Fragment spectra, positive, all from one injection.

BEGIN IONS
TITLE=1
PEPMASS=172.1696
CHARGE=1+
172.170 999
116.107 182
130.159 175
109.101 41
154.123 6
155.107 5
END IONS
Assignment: C10H22NO+; most likely C10H21NO as [M+H]+. No structure assigned. Class: Carboxylic acids and derivatives. Confidence 0.98. RT 8.7 min.
Fragment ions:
- 109.101: C8H13+ loss of C2H9NO
- 116.107: C6H14NO+ loss of C4H8
- 130.159: C8H20N+ loss of C2H2O
- 172.170: C10H22NO+ precursor
Ranked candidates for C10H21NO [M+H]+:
- N,N-Dibutylacetamide, CCCCN(CCCC)C(C)=O: 0.17
- other: 0.83

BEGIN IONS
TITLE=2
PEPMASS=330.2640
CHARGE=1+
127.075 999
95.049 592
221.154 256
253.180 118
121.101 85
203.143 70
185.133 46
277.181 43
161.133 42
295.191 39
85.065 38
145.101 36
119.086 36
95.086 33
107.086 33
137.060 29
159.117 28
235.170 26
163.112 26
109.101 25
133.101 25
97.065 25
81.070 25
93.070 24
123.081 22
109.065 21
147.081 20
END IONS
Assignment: C18H36NO4+; most likely C18H32O4 as [M+NH4]+. No structure assigned. Confidence 0.90. RT 9.0 min.
Fragment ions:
- 95.049: C6H7O+
- 127.075: C7H11O2+
- 161.133: C12H17+ loss of C6H19NO4
- 253.180: C15H25O3+ loss of C3H11NO

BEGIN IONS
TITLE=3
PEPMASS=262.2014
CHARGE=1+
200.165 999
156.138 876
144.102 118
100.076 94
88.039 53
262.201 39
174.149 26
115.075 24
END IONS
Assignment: Composition C13H28NO4+; not identified further. Class: Carboxylic acids and derivatives. Confidence 0.99. RT 8.8 min.
Fragment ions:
- 88.039: C3H6NO2+ loss of C10H22O2
- 100.076: C5H10NO+ loss of C8H18O3
- 144.102: C7H14NO2+ loss of C6H14O2
- 156.138: C9H18NO+ loss of C4H10O3
- 200.165: C11H22NO2+ loss of C2H6O2
- 262.201: C13H28NO4+ precursor

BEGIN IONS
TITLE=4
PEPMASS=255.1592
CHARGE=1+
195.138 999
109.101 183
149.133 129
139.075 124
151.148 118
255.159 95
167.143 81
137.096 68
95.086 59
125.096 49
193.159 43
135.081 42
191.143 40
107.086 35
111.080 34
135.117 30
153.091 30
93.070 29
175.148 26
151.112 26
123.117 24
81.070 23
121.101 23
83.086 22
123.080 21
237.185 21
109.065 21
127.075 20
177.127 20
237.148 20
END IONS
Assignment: Composition C14H23O4+; not identified further. Confidence 0.99. RT 8.6 min.
Fragment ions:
- 95.086: C7H11+ loss of C7H12O4
- 109.101: C8H13+ loss of C6H10O4
- 125.096: C8H13O+ loss of C6H10O3
- 135.081: C9H11O+ loss of C5H12O3
- 137.096: C9H13O+ loss of C5H10O3
- 139.075: C8H11O2+ loss of C6H12O2
- 149.133: C11H17+ loss of C3H6O4
- 151.148: C11H19+ loss of C3H4O4
- 167.143: C11H19O+ loss of C3H4O3
- 193.159: C13H21O+ loss of CH2O3
- 195.138: C12H19O2+ loss of C2H4O2
- 255.159: C14H23O4+ precursor

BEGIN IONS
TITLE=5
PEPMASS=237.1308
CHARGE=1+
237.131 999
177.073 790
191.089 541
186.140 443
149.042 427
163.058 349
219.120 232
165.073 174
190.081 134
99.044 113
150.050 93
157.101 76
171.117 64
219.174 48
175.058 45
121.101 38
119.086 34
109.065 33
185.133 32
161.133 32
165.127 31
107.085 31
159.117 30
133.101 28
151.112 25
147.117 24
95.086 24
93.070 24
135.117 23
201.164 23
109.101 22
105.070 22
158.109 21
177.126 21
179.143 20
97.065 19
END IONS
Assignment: Composition C14H21OS+; not identified further. Confidence 0.99. RT 9.0 min.
Fragment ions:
- 109.065: C7H9O+ loss of C7H12S
- 119.086: C9H11+ loss of C5H10OS
- 149.042: C9H9S+ loss of C5H12O
- 150.050: C9H10S+•
- 157.101: C12H13+ loss of C2H8OS
- 161.133: C12H17+ loss of C2H4OS
- 163.058: C10H11S+ loss of C4H10O
- 165.073: C10H13S+ loss of C4H8O
- 171.117: C13H15+ loss of CH6OS
- 175.058: C11H11S+ loss of C3H10O
- 177.073: C11H13S+ loss of C3H8O
- 185.133: C14H17+ loss of H4OS
- 186.140: C14H18+•
- 190.081: C12H14S+•
- 191.089: C12H15S+ loss of C2H6O
- 219.120: C14H19S+ loss of H2O
- 237.131: C14H21OS+ precursor

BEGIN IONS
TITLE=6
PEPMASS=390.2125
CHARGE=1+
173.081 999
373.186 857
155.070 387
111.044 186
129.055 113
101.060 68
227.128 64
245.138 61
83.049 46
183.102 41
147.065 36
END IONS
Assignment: C18H32NO8+; most likely C18H28O8 as [M+NH4]+. No structure assigned. Class: Carboxylic acids and derivatives. Confidence 1.00. RT 8.8 min.
Fragment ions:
- 83.049: C5H7O+
- 101.060: C5H9O2+
- 111.044: C6H7O2+
- 129.055: C6H9O3+
- 155.070: C8H11O3+
- 173.081: C8H13O4+
- 183.102: C10H15O3+
- 227.128: C12H19O4+ loss of C6H13NO4
- 245.138: C12H21O5+ loss of C6H11NO3
- 373.186: C18H29O8+ loss of NH3
Ranked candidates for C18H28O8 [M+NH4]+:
- O=C1CCCCC(=O)OCCOC(=O)CCCCC(=O)OCCCCO1 (in silico): 0.11
- other: 0.89

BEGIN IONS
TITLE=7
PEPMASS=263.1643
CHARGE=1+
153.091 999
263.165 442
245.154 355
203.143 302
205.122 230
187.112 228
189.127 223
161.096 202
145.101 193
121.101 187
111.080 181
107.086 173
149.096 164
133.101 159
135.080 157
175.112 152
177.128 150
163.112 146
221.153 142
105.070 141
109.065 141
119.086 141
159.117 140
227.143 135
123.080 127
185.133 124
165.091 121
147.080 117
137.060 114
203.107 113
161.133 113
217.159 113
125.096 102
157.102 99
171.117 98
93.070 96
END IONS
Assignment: Composition C16H23O3+; not identified further. Confidence 1.00. RT 8.9 min.
Fragment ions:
- 93.070: C7H9+ loss of C9H14O3
- 105.070: C8H9+ loss of C8H14O3
- 107.086: C8H11+ loss of C8H12O3
- 109.065: C7H9O+ loss of C9H14O2
- 111.080: C7H11O+ loss of C9H12O2
- 119.086: C9H11+ loss of C7H12O3
- 125.096: C8H13O+ loss of C8H10O2
- 133.101: C10H13+ loss of C6H10O3
- 135.080: C9H11O+ loss of C7H12O2
- 137.060: C8H9O2+ loss of C8H14O
- 145.101: C11H13+ loss of C5H10O3
- 147.080: C10H11O+ loss of C6H12O2
- 149.096: C10H13O+ loss of C6H10O2
- 153.091: C9H13O2+ loss of C7H10O
- 157.102: C12H13+ loss of C4H10O3
- 159.117: C12H15+ loss of C4H8O3
- 161.096: C11H13O+ loss of C5H10O2
- 161.133: C12H17+ loss of C4H6O3
- 163.112: C11H15O+ loss of C5H8O2
- 165.091: C10H13O2+ loss of C6H10O
- 171.117: C13H15+ loss of C3H8O3
- 175.112: C12H15O+ loss of C4H8O2
- 177.128: C12H17O+ loss of C4H6O2
- 185.133: C14H17+ loss of C2H6O3
- 187.112: C13H15O+ loss of C3H8O2
- 189.127: C13H17O+ loss of C3H6O2
- 203.107: C13H15O2+ loss of C3H8O
- 203.143: C14H19O+ loss of C2H4O2
- 205.122: C13H17O2+ loss of C3H6O
- 217.159: C15H21O+ loss of CH2O2
- 221.153: C14H21O2+ loss of C2H2O
- 227.143: C16H19O+ loss of 2 H2O
- 245.154: C16H21O2+ loss of H2O
- 263.165: C16H23O3+ precursor

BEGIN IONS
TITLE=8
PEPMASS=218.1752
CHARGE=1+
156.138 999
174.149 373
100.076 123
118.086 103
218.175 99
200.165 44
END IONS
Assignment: Composition C11H24NO3+; not identified further. Confidence 1.00. RT 8.7 min.
Fragment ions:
- 100.076: C5H10NO+ loss of C6H14O2
- 118.086: C5H12NO2+ loss of C6H12O
- 156.138: C9H18NO+ loss of C2H6O2
- 174.149: C9H20NO2+ loss of C2H4O
- 200.165: C11H22NO2+ loss of H2O
- 218.175: C11H24NO3+ precursor

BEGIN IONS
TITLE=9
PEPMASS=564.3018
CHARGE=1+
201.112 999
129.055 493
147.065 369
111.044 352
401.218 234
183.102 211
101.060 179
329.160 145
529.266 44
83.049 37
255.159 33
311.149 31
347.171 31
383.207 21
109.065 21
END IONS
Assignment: C26H46NO12+; most likely C26H42O12 as [M+NH4]+. No structure assigned. Class: Carboxylic acids and derivatives. Confidence 0.98. RT 8.9 min.
Fragment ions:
- 101.060: C5H9O2+
- 111.044: C6H7O2+
- 129.055: C6H9O3+
- 147.065: C6H11O4+
- 183.102: C10H15O3+
- 201.112: C10H17O4+
- 329.160: C16H25O7+
- 401.218: C20H33O8+ loss of C6H13NO4
- 529.266: C26H41O11+ loss of H2O + NH3
Ranked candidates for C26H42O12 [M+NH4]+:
- O=C(O)CCCCC(=O)OCCCCOC(=O)CCCCC(=O)OCCCCOC(=O)CCCCC(=O)O (in silico): 0.18
- other: 0.82

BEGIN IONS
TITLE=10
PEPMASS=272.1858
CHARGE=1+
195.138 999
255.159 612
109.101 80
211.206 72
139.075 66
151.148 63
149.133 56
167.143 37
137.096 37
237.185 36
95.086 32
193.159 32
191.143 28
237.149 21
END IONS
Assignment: Composition C14H26NO4+; not identified further. Confidence 1.00. RT 8.6 min.
Fragment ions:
- 109.101: C8H13+ loss of C6H13NO4
- 139.075: C8H11O2+ loss of C6H15NO2
- 149.133: C11H17+ loss of C3H9NO4
- 151.148: C11H19+ loss of C3H7NO4
- 195.138: C12H19O2+ loss of C2H7NO2
- 255.159: C14H23O4+ loss of NH3

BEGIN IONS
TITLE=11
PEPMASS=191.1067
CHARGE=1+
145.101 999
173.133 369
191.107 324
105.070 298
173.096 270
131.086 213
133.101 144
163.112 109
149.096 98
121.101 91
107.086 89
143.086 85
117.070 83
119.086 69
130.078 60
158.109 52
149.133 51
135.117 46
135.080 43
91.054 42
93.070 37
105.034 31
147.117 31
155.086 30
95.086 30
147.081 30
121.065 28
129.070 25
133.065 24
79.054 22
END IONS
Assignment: Composition C12H15O2+; not identified further. Confidence 1.00. RT 9.0 min.
Fragment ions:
- 91.054: C7H7+ loss of C5H8O2
- 105.070: C8H9+ loss of C4H6O2
- 107.086: C8H11+ loss of C4H4O2
- 117.070: C9H9+ loss of C3H6O2
- 119.086: C9H11+ loss of C3H4O2
- 131.086: C10H11+ loss of C2H4O2
- 133.101: C10H13+ loss of C2H2O2
- 135.080: C9H11O+ loss of C3H4O
- 135.117: C10H15+ loss of C2O2
- 143.086: C11H11+ loss of CH4O2
- 145.101: C11H13+ loss of CH2O2
- 149.096: C10H13O+ loss of C2H2O
- 163.112: C11H15O+ loss of CO
- 173.096: C12H13O+ loss of H2O
- 191.107: C12H15O2+ precursor

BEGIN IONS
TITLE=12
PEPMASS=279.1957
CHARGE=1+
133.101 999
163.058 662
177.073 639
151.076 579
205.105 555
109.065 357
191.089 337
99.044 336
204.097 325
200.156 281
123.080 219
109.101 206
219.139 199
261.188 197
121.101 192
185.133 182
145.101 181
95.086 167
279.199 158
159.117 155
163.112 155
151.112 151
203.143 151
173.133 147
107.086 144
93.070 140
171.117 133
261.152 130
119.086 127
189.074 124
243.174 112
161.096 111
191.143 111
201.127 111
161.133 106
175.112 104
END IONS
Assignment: Composition C17H27O3+; not identified further. Confidence 0.99. RT 8.5 min.
Fragment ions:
- 93.070: C7H9+ loss of C10H18O3
- 95.086: C7H11+ loss of C10H16O3
- 99.044: C5H7O2+ loss of C12H20O
- 107.086: C8H11+ loss of C9H16O3
- 109.065: C7H9O+ loss of C10H18O2
- 109.101: C8H13+ loss of C9H14O3
- 119.086: C9H11+ loss of C8H16O3
- 133.101: C10H13+ loss of C7H14O3
- 145.101: C11H13+ loss of C6H14O3
- 151.076: C9H11O2+ loss of C8H16O
- 151.112: C10H15O+ loss of C7H12O2
- 159.117: C12H15+ loss of C5H12O3
- 161.096: C11H13O+ loss of C6H14O2
- 161.133: C12H17+ loss of C5H10O3
- 163.112: C11H15O+ loss of C6H12O2
- 173.133: C13H17+ loss of C4H10O3
- 175.112: C12H15O+ loss of C5H12O2
- 185.133: C14H17+ loss of C3H10O3
- 191.143: C13H19O+ loss of C4H8O2
- 200.156: C15H20+•
- 201.127: C14H17O+ loss of C3H10O2
- 203.143: C14H19O+ loss of C3H8O2
- 219.139: C14H19O2+ loss of C3H8O
- 243.174: C17H23O+ loss of 2 H2O

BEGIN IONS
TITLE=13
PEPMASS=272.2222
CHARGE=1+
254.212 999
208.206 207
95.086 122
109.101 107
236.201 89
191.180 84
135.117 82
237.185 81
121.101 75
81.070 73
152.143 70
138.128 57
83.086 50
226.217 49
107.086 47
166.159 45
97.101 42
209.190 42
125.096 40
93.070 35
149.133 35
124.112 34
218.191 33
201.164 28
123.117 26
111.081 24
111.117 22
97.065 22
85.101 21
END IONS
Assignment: C15H30NO3+; most likely C15H29NO3 as [M+H]+. No structure assigned. Confidence 0.98. RT 8.9 min.
Fragment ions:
- 81.070: C6H9+ loss of C9H21NO3
- 83.086: C6H11+ loss of C9H19NO3
- 95.086: C7H11+ loss of C8H19NO3
- 97.101: C7H13+ loss of C8H17NO3
- 107.086: C8H11+ loss of C7H19NO3
- 109.101: C8H13+ loss of C7H17NO3
- 135.117: C10H15+ loss of C5H15NO3
- 138.128: C9H16N+ loss of C6H14O3
- 152.143: C10H18N+ loss of C5H12O3
- 166.159: C11H20N+ loss of C4H10O3
- 191.180: C14H23+ loss of CH7NO3
- 208.206: C14H26N+ loss of CH2O2 + H2O
- 209.190: C14H25O+ loss of CH5NO2
- 226.217: C14H28NO+ loss of CH2O2
- 236.201: C15H26NO+ loss of 2 H2O
- 237.185: C15H25O2+ loss of H2O + NH3
- 254.212: C15H28NO2+ loss of H2O
Ranked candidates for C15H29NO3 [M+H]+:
- 15-amino-15-oxopentadecanoic acid, NC(=O)CCCCCCCCCCCCCC(=O)O (in silico): 0.16
- other: 0.84

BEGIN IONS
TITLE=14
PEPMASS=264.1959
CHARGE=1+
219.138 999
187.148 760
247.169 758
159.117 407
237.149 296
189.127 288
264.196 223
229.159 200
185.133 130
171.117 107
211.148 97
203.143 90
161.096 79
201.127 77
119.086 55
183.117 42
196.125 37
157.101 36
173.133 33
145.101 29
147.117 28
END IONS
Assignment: Composition C16H26NO2+; not identified further. Confidence 1.00. RT 8.8 min.
Fragment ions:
- 119.086: C9H11+ loss of C7H15NO2
- 159.117: C12H15+ loss of C4H11NO2
- 161.096: C11H13O+ loss of C5H13NO
- 171.117: C13H15+ loss of C3H11NO2
- 183.117: C14H15+ loss of C2H11NO2
- 185.133: C14H17+ loss of C2H9NO2
- 187.148: C14H19+ loss of C2H7NO2
- 189.127: C13H17O+ loss of C3H9NO
- 201.127: C14H17O+ loss of C2H9NO
- 203.143: C14H19O+ loss of C2H7NO
- 211.148: C16H19+ loss of 2 H2O + NH3
- 219.138: C14H19O2+ loss of C2H7N
- 229.159: C16H21O+ loss of H2O + NH3
- 247.169: C16H23O2+ loss of NH3
- 264.196: C16H26NO2+ precursor

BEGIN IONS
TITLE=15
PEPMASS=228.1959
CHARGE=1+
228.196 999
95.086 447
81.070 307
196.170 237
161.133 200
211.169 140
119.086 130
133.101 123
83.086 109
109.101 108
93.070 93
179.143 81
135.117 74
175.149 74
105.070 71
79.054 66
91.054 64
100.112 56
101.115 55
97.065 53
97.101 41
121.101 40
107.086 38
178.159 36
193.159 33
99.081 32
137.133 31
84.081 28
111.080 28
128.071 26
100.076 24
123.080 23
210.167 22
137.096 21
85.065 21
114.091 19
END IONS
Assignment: C13H26NO2+; most likely C13H25NO2 as [M+H]+. No structure assigned. Confidence 0.89. RT 8.7 min.
Fragment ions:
- 79.054: C6H7+ loss of C7H19NO2
- 81.070: C6H9+ loss of C7H17NO2
- 83.086: C6H11+ loss of C7H15NO2
- 84.081: C5H10N+ loss of C8H16O2
- 85.065: C5H9O+ loss of C8H17NO
- 91.054: C7H7+ loss of C6H19NO2
- 93.070: C7H9+ loss of C6H17NO2
- 95.086: C7H11+ loss of C6H15NO2
- 97.065: C6H9O+ loss of C7H17NO
- 97.101: C7H13+ loss of C6H13NO2
- 99.081: C6H11O+ loss of C7H15NO
- 100.076: C5H10NO+ loss of C8H16O
- 100.112: C6H14N+ loss of C7H12O2
- 105.070: C8H9+ loss of C5H17NO2
- 107.086: C8H11+ loss of C5H15NO2
- 109.101: C8H13+ loss of C5H13NO2
- 111.080: C7H11O+ loss of C6H15NO
- 114.091: C6H12NO+ loss of C7H14O
- 119.086: C9H11+ loss of C4H15NO2
- 128.071: C6H10NO2+ loss of C7H16
- 133.101: C10H13+ loss of C3H13NO2
- 135.117: C10H15+ loss of C3H11NO2
- 137.133: C10H17+ loss of C3H9NO2
- 161.133: C12H17+ loss of CH9NO2
- 175.149: C13H19+ loss of 2 H2O + NH3
- 178.159: C12H20N+ loss of CH6O2
- 179.143: C12H19O+ loss of CH7NO
- 193.159: C13H21O+ loss of H2O + NH3
- 196.170: C12H22NO+ loss of CH4O
- 211.169: C13H23O2+ loss of NH3
- 228.196: C13H26NO2+ precursor

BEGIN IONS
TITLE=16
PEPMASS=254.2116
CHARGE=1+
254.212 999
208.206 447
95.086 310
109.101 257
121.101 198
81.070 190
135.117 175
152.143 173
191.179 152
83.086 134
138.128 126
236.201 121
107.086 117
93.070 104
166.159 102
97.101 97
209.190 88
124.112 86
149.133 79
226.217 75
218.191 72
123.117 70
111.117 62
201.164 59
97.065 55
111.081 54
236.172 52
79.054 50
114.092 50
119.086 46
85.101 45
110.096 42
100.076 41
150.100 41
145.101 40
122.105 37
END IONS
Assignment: Composition C15H28NO2+; not identified further. Confidence 0.99. RT 8.9 min.
Fragment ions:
- 79.054: C6H7+ loss of C9H21NO2
- 81.070: C6H9+ loss of C9H19NO2
- 83.086: C6H11+ loss of C9H17NO2
- 85.101: C6H13+ loss of C9H15NO2
- 93.070: C7H9+ loss of C8H19NO2
- 95.086: C7H11+ loss of C8H17NO2
- 97.065: C6H9O+ loss of C9H19NO
- 97.101: C7H13+ loss of C8H15NO2
- 100.076: C5H10NO+ loss of C10H18O
- 107.086: C8H11+ loss of C7H17NO2
- 109.101: C8H13+ loss of C7H15NO2
- 110.096: C7H12N+ loss of C8H16O2
- 111.081: C7H11O+ loss of C8H17NO
- 111.117: C8H15+ loss of C7H13NO2
- 114.092: C6H12NO+ loss of C9H16O
- 119.086: C9H11+ loss of C6H17NO2
- 123.117: C9H15+ loss of C6H13NO2
- 124.112: C8H14N+ loss of C7H14O2
- 135.117: C10H15+ loss of C5H13NO2
- 138.128: C9H16N+ loss of C6H12O2
- 149.133: C11H17+ loss of C4H11NO2
- 152.143: C10H18N+ loss of C5H10O2
- 166.159: C11H20N+ loss of C4H8O2
- 191.179: C14H23+ loss of CH5NO2
- 201.164: C15H21+ loss of 2 H2O + NH3
- 208.206: C14H26N+ loss of CH2O2
- 209.190: C14H25O+ loss of CH3NO
- 218.191: C15H24N+ loss of 2 H2O
- 226.217: C14H28NO+ loss of CO
- 236.201: C15H26NO+ loss of H2O
- 254.212: C15H28NO2+ precursor

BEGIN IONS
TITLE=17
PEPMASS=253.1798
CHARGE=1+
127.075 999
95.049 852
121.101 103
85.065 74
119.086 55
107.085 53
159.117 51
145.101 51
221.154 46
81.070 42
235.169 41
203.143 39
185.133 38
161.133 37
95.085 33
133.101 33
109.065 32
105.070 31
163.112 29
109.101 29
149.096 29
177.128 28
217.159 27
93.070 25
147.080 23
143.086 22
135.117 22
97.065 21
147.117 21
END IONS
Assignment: C15H25O3+; most likely C15H24O3 as [M+H]+. No structure assigned. Confidence 0.90. RT 9.0 min.
Fragment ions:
- 81.070: C6H9+ loss of C9H16O3
- 85.065: C5H9O+ loss of C10H16O2
- 95.049: C6H7O+ loss of C9H18O2
- 107.085: C8H11+ loss of C7H14O3
- 119.086: C9H11+ loss of C6H14O3
- 127.075: C7H11O2+ loss of C8H14O
- 159.117: C12H15+ loss of C3H10O3
- 221.154: C14H21O2+ loss of CH4O
- 235.169: C15H23O2+ loss of H2O

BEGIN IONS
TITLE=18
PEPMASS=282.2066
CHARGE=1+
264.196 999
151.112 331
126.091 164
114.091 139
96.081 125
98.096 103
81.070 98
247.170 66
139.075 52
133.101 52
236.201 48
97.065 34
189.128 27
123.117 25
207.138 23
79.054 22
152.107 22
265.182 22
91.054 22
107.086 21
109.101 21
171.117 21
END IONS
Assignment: Composition C16H28NO3+; not identified further. Confidence 1.00. RT 8.7 min.
Fragment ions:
- 81.070: C6H9+
- 96.081: C6H10N+ loss of C10H18O3
- 98.096: C6H12N+ loss of C10H16O3
- 114.091: C6H12NO+ loss of C10H16O2
- 126.091: C7H12NO+ loss of C9H16O2
- 133.101: C10H13+ loss of C6H15NO3
- 139.075: C8H11O2+ loss of C8H17NO
- 151.112: C10H15O+ loss of C6H13NO2
- 236.201: C15H26NO+ loss of CH2O2
- 247.170: C16H23O2+ loss of H2O + NH3
- 264.196: C16H26NO2+ loss of H2O

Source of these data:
Source given for the study: environmental samples
Acquired on: Q Exactive
Study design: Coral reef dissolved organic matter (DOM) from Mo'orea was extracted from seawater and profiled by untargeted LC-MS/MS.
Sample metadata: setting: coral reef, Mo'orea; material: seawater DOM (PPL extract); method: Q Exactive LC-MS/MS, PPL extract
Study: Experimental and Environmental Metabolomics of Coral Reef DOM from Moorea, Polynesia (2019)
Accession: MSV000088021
